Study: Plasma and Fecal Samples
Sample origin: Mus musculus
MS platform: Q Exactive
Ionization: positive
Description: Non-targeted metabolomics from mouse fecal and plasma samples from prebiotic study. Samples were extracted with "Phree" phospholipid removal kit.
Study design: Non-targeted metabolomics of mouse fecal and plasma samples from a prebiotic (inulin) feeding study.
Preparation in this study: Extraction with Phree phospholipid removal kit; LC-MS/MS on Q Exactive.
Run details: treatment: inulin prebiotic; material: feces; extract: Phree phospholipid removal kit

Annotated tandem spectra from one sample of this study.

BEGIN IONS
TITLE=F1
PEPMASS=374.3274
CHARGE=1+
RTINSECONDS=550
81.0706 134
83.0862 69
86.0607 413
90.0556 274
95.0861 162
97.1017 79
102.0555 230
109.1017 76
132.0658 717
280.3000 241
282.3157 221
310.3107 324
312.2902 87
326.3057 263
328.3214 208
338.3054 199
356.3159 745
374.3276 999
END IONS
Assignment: Peaks explained: 356.3159 C21H42NO3+, 132.0658 C5H10NO3+, 86.0607 C4H8NO+. C21H44NO4+; most likely C21H43NO4 as [M+H]+. No structure assigned. Likely class: Carboxylic acids and derivatives.
Chance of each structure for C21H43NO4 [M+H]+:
CCCCCCCCCCCCCCCC(O)C(CO)NC(C)C(=O)O (in silico) 0.20
not listed 0.80

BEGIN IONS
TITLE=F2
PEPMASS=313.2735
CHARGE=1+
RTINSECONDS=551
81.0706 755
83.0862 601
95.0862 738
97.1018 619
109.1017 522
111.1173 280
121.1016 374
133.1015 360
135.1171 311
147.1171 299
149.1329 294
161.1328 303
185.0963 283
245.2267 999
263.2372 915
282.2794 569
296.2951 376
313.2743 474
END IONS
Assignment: Main product ions: 263.2372 C18H31O+, 245.2267 C18H29+, 81.0706 C6H9+. Composition C19H37O3+; not identified further. Likely class: Fatty Acyls.

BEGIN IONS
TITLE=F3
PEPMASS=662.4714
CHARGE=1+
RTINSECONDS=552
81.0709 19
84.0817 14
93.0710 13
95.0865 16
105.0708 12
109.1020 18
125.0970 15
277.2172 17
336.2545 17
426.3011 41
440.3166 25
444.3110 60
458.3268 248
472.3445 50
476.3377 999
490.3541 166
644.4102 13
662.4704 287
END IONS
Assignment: No confident match or formula.

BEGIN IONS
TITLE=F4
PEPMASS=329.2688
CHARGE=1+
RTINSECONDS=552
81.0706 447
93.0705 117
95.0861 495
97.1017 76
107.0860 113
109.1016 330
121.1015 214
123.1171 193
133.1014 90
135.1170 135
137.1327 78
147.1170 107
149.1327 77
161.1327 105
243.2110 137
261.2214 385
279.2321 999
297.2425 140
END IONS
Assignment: C19H37O4+; most likely C19H36O4 as [M+H]+. No structure assigned.

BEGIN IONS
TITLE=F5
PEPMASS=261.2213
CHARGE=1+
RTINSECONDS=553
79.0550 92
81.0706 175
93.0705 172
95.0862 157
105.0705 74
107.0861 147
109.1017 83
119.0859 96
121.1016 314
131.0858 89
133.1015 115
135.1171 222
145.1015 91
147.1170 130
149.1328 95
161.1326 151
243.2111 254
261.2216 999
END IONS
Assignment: Fragment formulas: 243.2111 C18H27+, 135.1171 C10H15+, 121.1016 C9H13+. Composition C18H29O+; not identified further.

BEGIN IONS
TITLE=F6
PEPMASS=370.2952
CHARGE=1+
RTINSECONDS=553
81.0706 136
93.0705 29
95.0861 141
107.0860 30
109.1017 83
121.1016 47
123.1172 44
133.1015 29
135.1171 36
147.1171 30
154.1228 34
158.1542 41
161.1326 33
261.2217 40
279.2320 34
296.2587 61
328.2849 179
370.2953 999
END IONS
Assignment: Fragments: 328.2849 C19H38NO3+, 95.0861 C7H11+. Composition C21H40NO4+; not identified further.

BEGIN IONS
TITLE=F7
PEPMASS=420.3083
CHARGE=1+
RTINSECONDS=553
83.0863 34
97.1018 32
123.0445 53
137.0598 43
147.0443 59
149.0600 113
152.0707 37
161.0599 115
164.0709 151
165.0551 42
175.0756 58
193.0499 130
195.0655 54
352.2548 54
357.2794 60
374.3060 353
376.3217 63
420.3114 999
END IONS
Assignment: C25H42NO4+; most likely C25H41NO4 as [M+H]+. No structure assigned.
Chance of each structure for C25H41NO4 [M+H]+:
CCCCCCCCCCCCCCCC1NC(C(=O)O)Cc2cc(O)c(O)cc21 (in silico) 0.16
not listed 0.84

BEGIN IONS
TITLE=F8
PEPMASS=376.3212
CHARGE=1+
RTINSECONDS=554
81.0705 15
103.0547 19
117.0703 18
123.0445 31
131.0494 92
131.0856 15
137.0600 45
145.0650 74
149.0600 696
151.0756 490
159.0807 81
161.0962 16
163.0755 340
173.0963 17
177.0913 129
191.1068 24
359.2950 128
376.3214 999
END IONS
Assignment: Fragments: 359.2950 C24H39O2+, 177.0913 C11H13O2+, 163.0755 C10H11O2+, 151.0756 C9H11O2+, 149.0600 C9H9O2+, 131.0494 C9H7O+. Composition C24H42NO2+; not identified further. Likely class: Carboxylic acids and derivatives.

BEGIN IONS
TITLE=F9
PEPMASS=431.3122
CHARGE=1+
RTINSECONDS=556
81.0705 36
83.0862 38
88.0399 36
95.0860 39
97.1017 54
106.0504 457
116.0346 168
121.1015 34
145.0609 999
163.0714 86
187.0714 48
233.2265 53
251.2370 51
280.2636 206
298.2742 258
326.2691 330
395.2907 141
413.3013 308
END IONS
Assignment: C22H43N2O6+; most likely C22H42N2O6 as [M+H]+. No structure assigned. Likely class: Carboxylic acids and derivatives.
Chance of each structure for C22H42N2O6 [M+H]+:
N-3-hydroxy-13-methyl-hexadecanoyl glycyl-serine, CC(C)CCCCCCCCCCCC(O)CC(=O)NCC(=O)NC(CO)C(=O)O 0.30
CCCCCCCCCCCCCCC(O)CC(=O)NCC(=O)NC(CO)C(=O)O (in silico) 0.03
CCCC(C)CCCCCCCCCC(O)CC(=O)NCC(=O)NC(CO)C(=O)O 0.03
not listed 0.64

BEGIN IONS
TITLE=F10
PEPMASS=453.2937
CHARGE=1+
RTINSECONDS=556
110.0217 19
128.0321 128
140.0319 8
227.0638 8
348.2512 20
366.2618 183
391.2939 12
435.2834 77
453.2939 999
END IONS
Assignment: C22H42N2NaO6+; most likely C22H42N2O6 as [M+Na]+. No structure assigned. Likely class: Carboxylic acids and derivatives.
Chance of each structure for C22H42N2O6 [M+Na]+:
N-3-hydroxy-13-methyl-hexadecanoyl glycyl-serine, CC(C)CCCCCCCCCCCC(O)CC(=O)NCC(=O)NC(CO)C(=O)O 0.44
CCCCCCCCCCCCCCC(O)CC(=O)NCC(=O)NC(CO)C(=O)O (in silico) 0.05
not listed 0.51

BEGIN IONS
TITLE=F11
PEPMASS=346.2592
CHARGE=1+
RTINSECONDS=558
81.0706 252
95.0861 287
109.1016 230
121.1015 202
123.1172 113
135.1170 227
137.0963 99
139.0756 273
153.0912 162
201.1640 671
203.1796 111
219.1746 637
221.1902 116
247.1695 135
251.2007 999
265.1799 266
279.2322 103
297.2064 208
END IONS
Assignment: Fragment formulas: 265.1799 C16H25O3+, 251.2007 C16H27O2+, 219.1746 C15H23O+, 201.1640 C15H21+, 139.0756 C8H11O2+, 95.0861 C7H11+. Composition C18H36NO5+; not identified further.

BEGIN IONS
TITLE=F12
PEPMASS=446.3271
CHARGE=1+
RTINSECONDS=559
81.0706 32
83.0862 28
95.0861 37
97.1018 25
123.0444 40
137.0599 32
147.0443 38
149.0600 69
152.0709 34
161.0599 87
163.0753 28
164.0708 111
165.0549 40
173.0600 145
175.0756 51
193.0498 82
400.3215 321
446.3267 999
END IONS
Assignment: Composition C27H44NO4+; not identified further.

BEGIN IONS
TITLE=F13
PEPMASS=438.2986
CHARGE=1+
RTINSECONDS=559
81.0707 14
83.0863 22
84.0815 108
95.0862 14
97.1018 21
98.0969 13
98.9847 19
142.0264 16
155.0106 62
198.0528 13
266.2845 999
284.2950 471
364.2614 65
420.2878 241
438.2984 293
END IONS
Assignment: Losses: H2O (water) to 420.2878. Lipid LPE O-16:1 (C21H44NO6P, [M+H]+), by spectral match. Double-bond position and branching are not determined.

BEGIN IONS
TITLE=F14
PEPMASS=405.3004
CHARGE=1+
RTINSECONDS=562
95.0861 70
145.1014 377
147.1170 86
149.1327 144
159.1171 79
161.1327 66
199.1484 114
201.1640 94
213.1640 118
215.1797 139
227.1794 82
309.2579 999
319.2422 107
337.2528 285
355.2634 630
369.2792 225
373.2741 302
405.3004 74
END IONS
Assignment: C25H40O4, seen as [M+H]+. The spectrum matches methyl (3alpha)-3-hydroxy-12-oxocholan-24-oate, COC(=O)CCC(C)C1CCC2C3CCC4CC(O)CCC4(C)C3CC(=O)C12C (MSI level 2). A positional isomer or stereoisomer could give the same spectrum. Class: Steroids and steroid derivatives.

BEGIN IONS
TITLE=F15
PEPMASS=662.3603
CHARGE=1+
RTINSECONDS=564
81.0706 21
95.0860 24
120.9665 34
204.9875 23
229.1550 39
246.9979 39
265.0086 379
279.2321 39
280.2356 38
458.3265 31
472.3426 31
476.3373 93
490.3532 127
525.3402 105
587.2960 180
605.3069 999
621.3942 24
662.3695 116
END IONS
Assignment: Not annotated.

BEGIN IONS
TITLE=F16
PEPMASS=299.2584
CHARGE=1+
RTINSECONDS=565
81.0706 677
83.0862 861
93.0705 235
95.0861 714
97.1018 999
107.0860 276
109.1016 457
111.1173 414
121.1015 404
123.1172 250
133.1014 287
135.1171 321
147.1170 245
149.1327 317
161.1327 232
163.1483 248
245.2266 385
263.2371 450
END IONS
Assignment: Composition C18H35O3+; not identified further.

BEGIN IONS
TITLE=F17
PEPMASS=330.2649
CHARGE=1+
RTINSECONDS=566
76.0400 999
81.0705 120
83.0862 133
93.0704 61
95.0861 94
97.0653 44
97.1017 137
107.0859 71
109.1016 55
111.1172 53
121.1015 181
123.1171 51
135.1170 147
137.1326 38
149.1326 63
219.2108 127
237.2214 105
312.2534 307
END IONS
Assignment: Losses: H2O (water) to 312.2534. [M+H]+, C18H35NO4, CCCCCCCCCCCCCC(O)CC(=O)NCC(=O)O, 3-hydroxyhexadecanoyl glycine [level 2] Branching and double-bond position are not determined by this spectrum. (Organic acids and derivatives / Carboxylic acids and derivatives)

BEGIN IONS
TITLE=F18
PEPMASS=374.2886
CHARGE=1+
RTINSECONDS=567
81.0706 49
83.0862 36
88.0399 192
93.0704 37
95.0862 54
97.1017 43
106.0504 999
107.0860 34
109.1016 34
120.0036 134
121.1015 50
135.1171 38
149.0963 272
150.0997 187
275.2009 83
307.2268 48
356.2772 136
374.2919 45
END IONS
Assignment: Composition C20H40NO5+; not identified further. Likely class: Carboxylic acids and derivatives.

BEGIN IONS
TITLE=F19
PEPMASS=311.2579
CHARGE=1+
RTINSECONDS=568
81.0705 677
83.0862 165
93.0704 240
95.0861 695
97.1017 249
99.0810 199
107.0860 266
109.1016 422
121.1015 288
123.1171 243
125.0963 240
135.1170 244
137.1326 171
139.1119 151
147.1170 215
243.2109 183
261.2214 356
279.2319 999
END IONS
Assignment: Level 3: related to FA 18:2;O, with +CH2 (+14.0157 Da). Likely C19H34O3, observed as [M+H]+. Most simply one more CH2 (methylated form or homolog), position undetermined. Treat the relationship as a lead only.

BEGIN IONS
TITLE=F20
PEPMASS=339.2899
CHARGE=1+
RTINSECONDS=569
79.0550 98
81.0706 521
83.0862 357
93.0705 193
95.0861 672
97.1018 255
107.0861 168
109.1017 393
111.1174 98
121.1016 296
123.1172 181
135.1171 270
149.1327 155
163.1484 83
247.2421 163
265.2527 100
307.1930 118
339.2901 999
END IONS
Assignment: Fragments: 109.1017 C8H13+, 95.0861 C7H11+, 83.0862 C6H11+, 81.0706 C6H9+. Composition C21H39O3+; not identified further. Likely class: Glycerolipids.
